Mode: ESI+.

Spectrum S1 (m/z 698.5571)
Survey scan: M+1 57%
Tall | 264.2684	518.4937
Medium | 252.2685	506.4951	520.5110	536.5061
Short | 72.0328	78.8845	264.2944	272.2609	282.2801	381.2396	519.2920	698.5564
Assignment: Fragments are those of a hexosylceramide. Mass fits HexCer 18:1;O2/16:1, C40H75NO8, as [M+H]+. Double-bond positions are not determined. Eluted at 7.7 min. CE 22.5.
Peaks: 252.2685 = C17H34N+; 264.2684 = C18H34N+; 282.2801 = C18H36NO+; 506.4951 = C33H64NO2+; 518.4937 = C34H64NO2+; 520.5110 = C34H66NO2+; 536.5061 = C34H66NO3+; 698.5564 = precursor

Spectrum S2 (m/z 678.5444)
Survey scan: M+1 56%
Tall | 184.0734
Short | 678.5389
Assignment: Level 3: PC O-29:0 | C37H76NO7P | [M+H]+. Eluted at 7.7 min. CE 22.5.
Peaks: 184.0734 = C5H15NO4P+; 678.5389 = precursor

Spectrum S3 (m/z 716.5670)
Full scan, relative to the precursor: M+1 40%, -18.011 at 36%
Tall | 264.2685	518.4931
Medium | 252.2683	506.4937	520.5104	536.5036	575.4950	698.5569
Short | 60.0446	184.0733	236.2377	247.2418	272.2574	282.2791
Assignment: Lipid HexCer 34:1;O3 (C40H77NO9, [M+H]+), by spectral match. Only the total of carbons and double bonds is known. Class: hexosylceramide. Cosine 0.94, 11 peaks. Eluted at 7.7 min. CE 22.5.
Peaks: 252.2683 = C17H34N+; 264.2685 = C18H34N+; 272.2574 = C16H34NO2+; 282.2791 = C18H36NO+; 506.4937 = C33H64NO2+; 520.5104 = C34H66NO2+; 536.5036 = C34H66NO3+; 698.5569 = C40H76NO8+ (loss of H2O)

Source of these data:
Sample origin: Homo sapiens
Mass spectrometer: Thermo Q Exactive Orbitrap
Study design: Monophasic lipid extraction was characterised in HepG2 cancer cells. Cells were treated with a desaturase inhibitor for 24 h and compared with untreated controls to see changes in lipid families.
Method: Reversed phase; Acquity CSH C18 (100 x 2.1mm, 1.7um)
Strain: HepG2
Time: 24 h
Material: HepG2 cells
Treatment: untreated control
Title: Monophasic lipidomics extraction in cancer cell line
